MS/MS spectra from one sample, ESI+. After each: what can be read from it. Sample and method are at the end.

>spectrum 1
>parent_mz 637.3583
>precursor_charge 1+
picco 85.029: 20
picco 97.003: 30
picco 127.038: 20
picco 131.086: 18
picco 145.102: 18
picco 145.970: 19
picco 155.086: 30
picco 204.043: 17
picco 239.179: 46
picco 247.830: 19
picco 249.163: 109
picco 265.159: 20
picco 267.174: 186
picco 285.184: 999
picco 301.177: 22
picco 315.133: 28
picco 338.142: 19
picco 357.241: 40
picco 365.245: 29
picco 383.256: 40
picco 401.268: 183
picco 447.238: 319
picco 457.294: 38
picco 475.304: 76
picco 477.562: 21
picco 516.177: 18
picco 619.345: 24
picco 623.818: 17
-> Ion C34H53O11+, likely [M+H]+ of C34H52O11; structure open. Likely class: Steroids and steroid derivatives. Estimated probability 0.95. It comes off at 7.1 min.
Peak formulas, by exact mass: 239.179: C18H23+ | 249.163: C19H21+ | 267.174: C19H23O+ | 285.184: C19H25O2+ | 401.268: C25H37O4+ | 447.238: C25H35O7+

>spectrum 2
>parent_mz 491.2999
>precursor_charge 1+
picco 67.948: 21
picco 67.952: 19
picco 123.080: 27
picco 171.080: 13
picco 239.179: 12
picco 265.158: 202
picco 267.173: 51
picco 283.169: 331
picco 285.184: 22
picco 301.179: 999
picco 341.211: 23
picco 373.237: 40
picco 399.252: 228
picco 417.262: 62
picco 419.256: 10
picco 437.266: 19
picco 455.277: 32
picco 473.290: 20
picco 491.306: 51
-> Ion formula C28H43O7+; adduct and structure open. Estimated probability 1.00. It comes off at 8.0 min.
Peak formulas, by exact mass: 265.158: C19H21O+ | 283.169: C19H23O2+ | 301.179: C19H25O3+ | 373.237: C23H33O4+ | 399.252: C25H35O4+ (loss of C3H8O3) | 417.262: C25H37O5+ (loss of C3H6O2) | 491.306: C28H43O7+ precursor

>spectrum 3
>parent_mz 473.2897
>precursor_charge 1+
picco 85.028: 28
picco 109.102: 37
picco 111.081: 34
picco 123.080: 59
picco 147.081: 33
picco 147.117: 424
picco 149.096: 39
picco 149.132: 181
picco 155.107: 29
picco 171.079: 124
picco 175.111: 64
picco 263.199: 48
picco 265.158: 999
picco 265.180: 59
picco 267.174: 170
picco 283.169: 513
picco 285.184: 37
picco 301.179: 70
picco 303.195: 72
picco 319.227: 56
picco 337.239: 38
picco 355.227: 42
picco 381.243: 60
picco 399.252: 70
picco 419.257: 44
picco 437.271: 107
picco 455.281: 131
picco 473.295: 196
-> Ion formula C28H41O6+; adduct and structure open. Estimated probability 1.00. It comes off at 8.1 min.
Peak formulas, by exact mass: 123.080: C8H11O+ | 147.117: C11H15+ | 149.132: C11H17+ | 171.079: C12H11O+ | 175.111: C12H15O+ | 265.158: C19H21O+ | 265.180: C16H25O3+ | 267.174: C19H23O+ | 283.169: C19H23O2+ | 301.179: C19H25O3+ | 303.195: C19H27O3+ | 319.227: C20H31O3+ | 355.227: C23H31O3+ | 381.243: C25H33O3+ (loss of C3H8O3) | 419.257: C28H35O3+ (loss of 3 H2O) | 473.295: C28H41O6+ precursor

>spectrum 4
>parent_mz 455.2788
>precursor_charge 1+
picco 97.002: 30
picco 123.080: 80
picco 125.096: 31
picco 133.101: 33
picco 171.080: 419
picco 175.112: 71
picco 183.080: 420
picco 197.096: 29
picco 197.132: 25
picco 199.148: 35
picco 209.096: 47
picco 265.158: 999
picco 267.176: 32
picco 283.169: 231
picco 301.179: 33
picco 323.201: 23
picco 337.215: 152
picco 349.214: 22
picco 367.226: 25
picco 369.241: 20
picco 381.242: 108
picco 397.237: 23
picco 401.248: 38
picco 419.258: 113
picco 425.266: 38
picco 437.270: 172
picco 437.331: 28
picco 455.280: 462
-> Ion formula C28H39O5+; adduct and structure open. Likely class: Steroids and steroid derivatives. Estimated probability 1.00. It comes off at 7.0 min.
Peak formulas, by exact mass: 123.080: C8H11O+ | 171.080: C12H11O+ | 175.112: C12H15O+ | 183.080: C13H11O+ | 209.096: C15H13O+ | 265.158: C19H21O+ | 283.169: C19H23O2+ | 337.215: C23H29O2+ | 381.242: C25H33O3+ (loss of C3H6O2) | 419.258: C28H35O3+ (loss of 2 H2O) | 437.270: C28H37O4+ (loss of H2O) | 455.280: C28H39O5+ precursor

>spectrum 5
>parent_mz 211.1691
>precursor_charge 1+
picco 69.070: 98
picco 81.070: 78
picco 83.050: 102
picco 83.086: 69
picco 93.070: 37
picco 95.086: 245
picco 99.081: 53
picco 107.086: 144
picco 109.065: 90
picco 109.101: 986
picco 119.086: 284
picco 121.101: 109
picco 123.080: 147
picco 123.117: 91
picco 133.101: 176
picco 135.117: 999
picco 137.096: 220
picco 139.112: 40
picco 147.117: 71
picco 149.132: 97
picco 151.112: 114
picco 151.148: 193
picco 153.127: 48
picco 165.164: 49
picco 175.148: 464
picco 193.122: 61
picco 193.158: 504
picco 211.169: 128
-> Ion formula C13H23O2+; adduct and structure open. Estimated probability 1.00. It comes off at 7.8 min.
Peak formulas, by exact mass: 69.070: C5H9+ | 81.070: C6H9+ | 83.050: C5H7O+ | 83.086: C6H11+ | 95.086: C7H11+ | 99.081: C6H11O+ | 107.086: C8H11+ | 109.065: C7H9O+ | 109.101: C8H13+ | 123.080: C8H11O+ (loss of C5H12O) | 123.117: C9H15+ (loss of C4H8O2) | 133.101: C10H13+ (loss of C3H10O2) | 135.117: C10H15+ (loss of C3H8O2) | 137.096: C9H13O+ (loss of C4H10O) | 147.117: C11H15+ (loss of C2H8O2) | 149.132: C11H17+ (loss of C2H6O2) | 151.112: C10H15O+ (loss of C3H8O) | 151.148: C11H19+ (loss of C2H4O2) | 153.127: C10H17O+ (loss of C3H6O) | 165.164: C12H21+ (loss of CH2O2) | 175.148: C13H19+ (loss of 2 H2O) | 193.158: C13H21O+ (loss of H2O) | 211.169: C13H23O2+ precursor

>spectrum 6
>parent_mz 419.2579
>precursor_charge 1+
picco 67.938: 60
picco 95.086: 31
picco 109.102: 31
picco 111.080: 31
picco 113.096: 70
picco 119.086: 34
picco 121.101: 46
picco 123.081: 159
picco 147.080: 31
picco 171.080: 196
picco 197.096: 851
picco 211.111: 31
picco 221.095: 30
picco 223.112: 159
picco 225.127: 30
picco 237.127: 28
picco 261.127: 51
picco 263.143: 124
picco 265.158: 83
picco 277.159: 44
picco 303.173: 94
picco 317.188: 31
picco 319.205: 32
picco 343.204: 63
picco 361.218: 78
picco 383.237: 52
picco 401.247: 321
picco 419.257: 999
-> Ion formula C28H35O3+; adduct and structure open. Estimated probability 1.00. It comes off at 7.7 min.
Peak formulas, by exact mass: 113.096: C7H13O+ | 123.081: C8H11O+ | 171.080: C12H11O+ | 197.096: C14H13O+ | 223.112: C16H15O+ | 261.127: C19H17O+ | 263.143: C19H19O+ | 265.158: C19H21O+ | 277.159: C20H21O+ | 383.237: C28H31O+ (loss of 2 H2O) | 401.247: C28H33O2+ (loss of H2O) | 419.257: C28H35O3+ precursor

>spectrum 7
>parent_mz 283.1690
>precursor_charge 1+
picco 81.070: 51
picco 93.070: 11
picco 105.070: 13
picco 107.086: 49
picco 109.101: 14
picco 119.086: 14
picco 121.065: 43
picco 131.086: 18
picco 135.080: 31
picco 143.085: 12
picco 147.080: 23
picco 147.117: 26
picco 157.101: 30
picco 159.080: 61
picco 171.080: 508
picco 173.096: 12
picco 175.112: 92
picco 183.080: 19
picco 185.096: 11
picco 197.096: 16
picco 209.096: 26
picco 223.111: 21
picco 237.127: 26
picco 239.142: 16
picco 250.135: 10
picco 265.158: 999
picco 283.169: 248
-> Ion formula C19H23O2+; adduct and structure open. Estimated probability 1.00. It comes off at 7.2 min.
Peak formulas, by exact mass: 81.070: C6H9+ | 107.086: C8H11+ | 121.065: C8H9O+ | 159.080: C11H11O+ | 171.080: C12H11O+ | 175.112: C12H15O+ | 265.158: C19H21O+ (loss of H2O) | 283.169: C19H23O2+ precursor

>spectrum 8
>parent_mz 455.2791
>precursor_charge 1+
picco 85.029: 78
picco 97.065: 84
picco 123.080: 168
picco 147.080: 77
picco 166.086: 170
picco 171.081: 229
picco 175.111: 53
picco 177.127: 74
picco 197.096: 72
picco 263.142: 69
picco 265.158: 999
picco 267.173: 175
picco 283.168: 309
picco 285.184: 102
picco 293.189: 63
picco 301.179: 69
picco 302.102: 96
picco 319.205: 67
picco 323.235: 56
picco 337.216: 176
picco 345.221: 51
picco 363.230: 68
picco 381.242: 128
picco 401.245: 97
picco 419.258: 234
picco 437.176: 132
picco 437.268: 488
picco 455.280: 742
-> Ion formula C28H39O5+; adduct and structure open. Likely class: Steroids and steroid derivatives. Estimated probability 1.00. It comes off at 8.1 min.
Peak formulas, by exact mass: 85.029: C4H5O2+ | 97.065: C6H9O+ | 123.080: C8H11O+ | 147.080: C10H11O+ | 171.081: C12H11O+ | 175.111: C12H15O+ | 177.127: C12H17O+ | 197.096: C14H13O+ | 263.142: C19H19O+ | 265.158: C19H21O+ | 267.173: C19H23O+ | 283.168: C19H23O2+ | 285.184: C19H25O2+ | 293.189: C21H25O+ | 301.179: C19H25O3+ | 319.205: C23H27O+ | 337.216: C23H29O2+ | 345.221: C25H29O+ | 381.242: C25H33O3+ (loss of C3H6O2) | 419.258: C28H35O3+ (loss of 2 H2O) | 437.268: C28H37O4+ (loss of H2O) | 455.280: C28H39O5+ precursor

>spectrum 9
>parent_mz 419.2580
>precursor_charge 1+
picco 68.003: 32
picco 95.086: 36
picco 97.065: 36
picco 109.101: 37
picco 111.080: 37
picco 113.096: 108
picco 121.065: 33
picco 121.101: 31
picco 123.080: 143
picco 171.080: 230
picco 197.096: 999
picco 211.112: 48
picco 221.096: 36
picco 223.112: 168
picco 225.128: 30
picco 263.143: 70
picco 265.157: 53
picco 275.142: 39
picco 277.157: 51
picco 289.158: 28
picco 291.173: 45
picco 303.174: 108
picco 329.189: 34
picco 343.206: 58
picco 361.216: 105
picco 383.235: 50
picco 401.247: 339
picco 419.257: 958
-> Ion formula C28H35O3+; adduct and structure open. Estimated probability 1.00. It comes off at 7.2 min.
Peak formulas, by exact mass: 113.096: C7H13O+ | 123.080: C8H11O+ | 171.080: C12H11O+ | 197.096: C14H13O+ | 211.112: C15H15O+ | 223.112: C16H15O+ | 263.143: C19H19O+ | 303.174: C22H23O+ | 343.206: C25H27O+ (loss of C3H8O2) | 361.216: C25H29O2+ (loss of C3H6O) | 401.247: C28H33O2+ (loss of H2O) | 419.257: C28H35O3+ precursor

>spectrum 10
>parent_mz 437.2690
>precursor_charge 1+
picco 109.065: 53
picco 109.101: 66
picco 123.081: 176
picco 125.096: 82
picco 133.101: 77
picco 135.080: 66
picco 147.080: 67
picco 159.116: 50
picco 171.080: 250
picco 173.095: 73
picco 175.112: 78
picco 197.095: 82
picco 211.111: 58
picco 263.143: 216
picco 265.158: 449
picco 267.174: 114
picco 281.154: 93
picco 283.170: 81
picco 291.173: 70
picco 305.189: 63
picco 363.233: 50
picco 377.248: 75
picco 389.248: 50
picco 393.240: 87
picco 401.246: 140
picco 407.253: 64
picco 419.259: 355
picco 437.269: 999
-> Ion formula C28H37O4+; adduct and structure open. Estimated probability 1.00. It comes off at 7.4 min.
Peak formulas, by exact mass: 109.065: C7H9O+ | 109.101: C8H13+ | 123.081: C8H11O+ | 125.096: C8H13O+ | 133.101: C10H13+ | 135.080: C9H11O+ | 147.080: C10H11O+ | 159.116: C12H15+ | 171.080: C12H11O+ | 173.095: C12H13O+ | 175.112: C12H15O+ | 197.095: C14H13O+ | 211.111: C15H15O+ | 263.143: C19H19O+ | 265.158: C19H21O+ | 267.174: C19H23O+ | 281.154: C19H21O2+ | 283.170: C19H23O2+ | 363.233: C25H31O2+ (loss of C3H6O2) | 377.248: C26H33O2+ (loss of C2H4O2) | 389.248: C27H33O2+ (loss of CH4O2) | 419.259: C28H35O3+ (loss of H2O) | 437.269: C28H37O4+ precursor

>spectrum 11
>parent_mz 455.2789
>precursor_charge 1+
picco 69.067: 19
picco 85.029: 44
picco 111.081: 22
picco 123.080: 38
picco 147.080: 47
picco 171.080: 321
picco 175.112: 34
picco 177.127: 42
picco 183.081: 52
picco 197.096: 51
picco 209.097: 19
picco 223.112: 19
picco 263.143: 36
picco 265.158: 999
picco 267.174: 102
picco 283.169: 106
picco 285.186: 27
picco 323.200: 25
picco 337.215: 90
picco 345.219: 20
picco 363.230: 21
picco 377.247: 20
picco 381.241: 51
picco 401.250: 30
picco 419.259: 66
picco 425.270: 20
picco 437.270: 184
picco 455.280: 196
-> Ion formula C28H39O5+; adduct and structure open. Likely class: Steroids and steroid derivatives. Estimated probability 1.00. It comes off at 7.6 min.
Peak formulas, by exact mass: 85.029: C4H5O2+ | 147.080: C10H11O+ | 171.080: C12H11O+ | 177.127: C12H17O+ | 183.081: C13H11O+ | 197.096: C14H13O+ | 265.158: C19H21O+ | 267.174: C19H23O+ | 283.169: C19H23O2+ | 337.215: C23H29O2+ | 419.259: C28H35O3+ (loss of 2 H2O) | 437.270: C28H37O4+ (loss of H2O) | 455.280: C28H39O5+ precursor

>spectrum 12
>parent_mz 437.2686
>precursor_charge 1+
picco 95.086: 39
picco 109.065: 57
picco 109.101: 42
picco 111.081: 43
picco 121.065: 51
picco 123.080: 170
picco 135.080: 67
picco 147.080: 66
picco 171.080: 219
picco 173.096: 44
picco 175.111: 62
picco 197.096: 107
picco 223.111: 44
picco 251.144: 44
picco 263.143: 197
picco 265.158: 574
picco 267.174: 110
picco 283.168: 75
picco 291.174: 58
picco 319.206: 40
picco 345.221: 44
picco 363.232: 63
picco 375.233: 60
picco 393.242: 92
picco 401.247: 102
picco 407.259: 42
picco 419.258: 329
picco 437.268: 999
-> Ion formula C28H37O4+; adduct and structure open. Estimated probability 1.00. It comes off at 7.7 min.
Peak formulas, by exact mass: 95.086: C7H11+ | 109.065: C7H9O+ | 109.101: C8H13+ | 111.081: C7H11O+ | 121.065: C8H9O+ | 123.080: C8H11O+ | 135.080: C9H11O+ | 147.080: C10H11O+ | 171.080: C12H11O+ | 173.096: C12H13O+ | 175.111: C12H15O+ | 197.096: C14H13O+ | 223.111: C16H15O+ | 251.144: C18H19O+ | 263.143: C19H19O+ | 265.158: C19H21O+ | 267.174: C19H23O+ | 291.174: C21H23O+ | 319.206: C23H27O+ | 345.221: C25H29O+ (loss of C3H8O3) | 363.232: C25H31O2+ (loss of C3H6O2) | 375.233: C26H31O2+ (loss of C2H6O2) | 393.242: C26H33O3+ (loss of C2H4O) | 401.247: C28H33O2+ (loss of 2 H2O) | 407.259: C27H35O3+ (loss of CH2O) | 419.258: C28H35O3+ (loss of H2O) | 437.268: C28H37O4+ precursor

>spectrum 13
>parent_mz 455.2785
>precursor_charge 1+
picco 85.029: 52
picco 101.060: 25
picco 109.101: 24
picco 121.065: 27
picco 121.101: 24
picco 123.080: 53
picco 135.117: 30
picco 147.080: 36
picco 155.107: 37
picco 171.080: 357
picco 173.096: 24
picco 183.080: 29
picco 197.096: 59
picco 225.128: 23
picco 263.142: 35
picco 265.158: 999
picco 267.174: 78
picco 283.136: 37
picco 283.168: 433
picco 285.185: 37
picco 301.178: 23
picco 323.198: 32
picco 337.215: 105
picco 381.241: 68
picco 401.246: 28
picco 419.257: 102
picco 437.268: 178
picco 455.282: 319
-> Ion formula C28H39O5+; adduct and structure open. Likely class: Steroids and steroid derivatives. Estimated probability 1.00. It comes off at 7.9 min.
Peak formulas, by exact mass: 85.029: C4H5O2+ | 123.080: C8H11O+ | 171.080: C12H11O+ | 197.096: C14H13O+ | 265.158: C19H21O+ | 267.174: C19H23O+ | 283.168: C19H23O2+ | 337.215: C23H29O2+ | 381.241: C25H33O3+ (loss of C3H6O2) | 437.268: C28H37O4+ (loss of H2O) | 455.282: C28H39O5+ precursor

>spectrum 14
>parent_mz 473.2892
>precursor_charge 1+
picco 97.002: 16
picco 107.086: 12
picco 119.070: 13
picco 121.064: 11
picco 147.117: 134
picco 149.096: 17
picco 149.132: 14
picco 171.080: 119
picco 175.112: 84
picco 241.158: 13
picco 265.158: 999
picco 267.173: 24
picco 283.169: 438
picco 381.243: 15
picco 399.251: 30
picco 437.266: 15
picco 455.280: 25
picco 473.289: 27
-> Ion formula C28H41O6+; adduct and structure open. Likely class: Steroids and steroid derivatives. Estimated probability 1.00. It comes off at 7.2 min.
Peak formulas, by exact mass: 147.117: C11H15+ | 171.080: C12H11O+ | 175.112: C12H15O+ | 265.158: C19H21O+ | 283.169: C19H23O2+ | 473.289: C28H41O6+ precursor

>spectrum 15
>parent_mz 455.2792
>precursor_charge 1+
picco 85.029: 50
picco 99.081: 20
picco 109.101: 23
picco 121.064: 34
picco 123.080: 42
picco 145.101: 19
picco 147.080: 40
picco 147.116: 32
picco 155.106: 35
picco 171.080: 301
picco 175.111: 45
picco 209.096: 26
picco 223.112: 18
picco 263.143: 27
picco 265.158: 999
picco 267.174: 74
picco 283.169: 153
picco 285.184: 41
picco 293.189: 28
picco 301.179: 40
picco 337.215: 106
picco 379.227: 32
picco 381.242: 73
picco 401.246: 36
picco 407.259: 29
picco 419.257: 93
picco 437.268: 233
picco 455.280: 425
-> Ion formula C28H39O5+; adduct and structure open. Estimated probability 1.00. It comes off at 7.4 min.
Peak formulas, by exact mass: 85.029: C4H5O2+ | 123.080: C8H11O+ | 147.080: C10H11O+ | 171.080: C12H11O+ | 175.111: C12H15O+ | 265.158: C19H21O+ | 267.174: C19H23O+ | 283.169: C19H23O2+ | 285.184: C19H25O2+ | 301.179: C19H25O3+ | 381.242: C25H33O3+ (loss of C3H6O2) | 419.257: C28H35O3+ (loss of 2 H2O) | 437.268: C28H37O4+ (loss of H2O) | 455.280: C28H39O5+ precursor

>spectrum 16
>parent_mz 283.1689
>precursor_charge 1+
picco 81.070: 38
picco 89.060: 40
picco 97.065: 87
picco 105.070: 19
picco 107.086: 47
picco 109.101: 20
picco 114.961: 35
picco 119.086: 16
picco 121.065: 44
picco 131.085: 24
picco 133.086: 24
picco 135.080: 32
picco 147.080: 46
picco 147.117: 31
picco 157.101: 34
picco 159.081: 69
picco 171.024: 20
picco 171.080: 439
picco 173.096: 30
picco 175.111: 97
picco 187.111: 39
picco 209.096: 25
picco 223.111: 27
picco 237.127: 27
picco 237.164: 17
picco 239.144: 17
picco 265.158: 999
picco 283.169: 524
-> Ion formula C19H23O2+; adduct and structure open. Estimated probability 1.00. It comes off at 7.5 min.
Peak formulas, by exact mass: 97.065: C6H9O+ | 107.086: C8H11+ | 121.065: C8H9O+ | 147.080: C10H11O+ | 159.081: C11H11O+ | 171.080: C12H11O+ | 175.111: C12H15O+ | 265.158: C19H21O+ (loss of H2O) | 283.169: C19H23O2+ precursor

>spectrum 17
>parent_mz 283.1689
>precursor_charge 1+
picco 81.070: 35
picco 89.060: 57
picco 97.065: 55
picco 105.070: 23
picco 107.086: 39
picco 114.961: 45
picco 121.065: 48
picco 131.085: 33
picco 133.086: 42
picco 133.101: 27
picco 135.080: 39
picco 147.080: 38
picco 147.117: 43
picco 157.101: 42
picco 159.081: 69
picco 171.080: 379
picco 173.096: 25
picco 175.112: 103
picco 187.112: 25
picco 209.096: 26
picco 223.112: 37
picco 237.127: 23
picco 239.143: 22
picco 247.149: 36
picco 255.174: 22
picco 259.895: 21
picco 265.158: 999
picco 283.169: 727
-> Ion formula C19H23O2+; adduct and structure open. Estimated probability 1.00. It comes off at 8.0 min.
Peak formulas, by exact mass: 97.065: C6H9O+ | 121.065: C8H9O+ | 147.117: C11H15+ | 157.101: C12H13+ | 159.081: C11H11O+ | 171.080: C12H11O+ | 175.112: C12H15O+ | 265.158: C19H21O+ (loss of H2O) | 283.169: C19H23O2+ precursor

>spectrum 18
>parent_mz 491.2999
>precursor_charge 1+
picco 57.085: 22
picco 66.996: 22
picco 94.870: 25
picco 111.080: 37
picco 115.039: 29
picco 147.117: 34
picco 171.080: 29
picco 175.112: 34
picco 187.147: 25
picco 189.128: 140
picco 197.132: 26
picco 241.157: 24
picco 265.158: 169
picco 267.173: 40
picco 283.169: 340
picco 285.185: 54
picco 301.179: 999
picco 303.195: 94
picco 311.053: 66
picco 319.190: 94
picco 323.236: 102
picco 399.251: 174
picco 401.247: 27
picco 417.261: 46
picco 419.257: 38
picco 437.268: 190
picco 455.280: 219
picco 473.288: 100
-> Ion formula C28H43O7+; adduct and structure open. Estimated probability 1.00. It comes off at 7.6 min.
Peak formulas, by exact mass: 189.128: C13H17O+ | 265.158: C19H21O+ | 283.169: C19H23O2+ | 285.185: C19H25O2+ | 301.179: C19H25O3+ | 303.195: C19H27O3+ | 319.190: C19H27O4+ | 323.236: C23H31O+ | 437.268: C28H37O4+ (loss of 3 H2O) | 455.280: C28H39O5+ (loss of 2 H2O)

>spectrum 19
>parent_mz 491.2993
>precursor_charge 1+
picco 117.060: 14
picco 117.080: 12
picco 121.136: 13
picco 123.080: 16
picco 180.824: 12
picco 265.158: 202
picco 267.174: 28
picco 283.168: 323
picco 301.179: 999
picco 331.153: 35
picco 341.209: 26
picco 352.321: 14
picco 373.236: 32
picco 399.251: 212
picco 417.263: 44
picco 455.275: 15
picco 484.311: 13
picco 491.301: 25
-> Ion formula C28H43O7+; adduct and structure open. Estimated probability 1.00. It comes off at 7.4 min.
Peak formulas, by exact mass: 265.158: C19H21O+ | 283.168: C19H23O2+ | 301.179: C19H25O3+ | 417.263: C25H37O5+ (loss of C3H6O2) | 491.301: C28H43O7+ precursor

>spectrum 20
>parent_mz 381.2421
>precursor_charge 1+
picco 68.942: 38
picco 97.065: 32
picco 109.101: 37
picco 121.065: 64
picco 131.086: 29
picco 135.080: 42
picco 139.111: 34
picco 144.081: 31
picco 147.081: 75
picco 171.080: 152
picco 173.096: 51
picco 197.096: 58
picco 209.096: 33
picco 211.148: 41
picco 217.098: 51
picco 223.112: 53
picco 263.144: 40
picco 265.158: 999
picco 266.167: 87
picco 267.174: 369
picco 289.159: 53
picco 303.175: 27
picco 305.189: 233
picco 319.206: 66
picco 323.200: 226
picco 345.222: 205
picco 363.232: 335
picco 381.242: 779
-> Ion formula C25H33O3+; adduct and structure open. Estimated probability 1.00. It comes off at 7.2 min.
Peak formulas, by exact mass: 121.065: C8H9O+ | 135.080: C9H11O+ | 147.081: C10H11O+ | 171.080: C12H11O+ | 173.096: C12H13O+ | 197.096: C14H13O+ | 211.148: C16H19+ | 223.112: C16H15O+ | 265.158: C19H21O+ | 267.174: C19H23O+ | 305.189: C22H25O+ (loss of C3H8O2) | 319.206: C23H27O+ (loss of C2H6O2) | 323.200: C22H27O2+ (loss of C3H6O) | 345.222: C25H29O+ (loss of 2 H2O) | 363.232: C25H31O2+ (loss of H2O) | 381.242: C25H33O3+ precursor

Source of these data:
Source: Solanum capsicoides
Mass spectrometer: Q Exactive Plus
Preparation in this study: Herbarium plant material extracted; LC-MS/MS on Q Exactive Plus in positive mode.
Method: positive mode, Q Exactive Plus
Material: herbarium plant specimen
Data set: RFA Herbarium Solanum samples 2018
Accession: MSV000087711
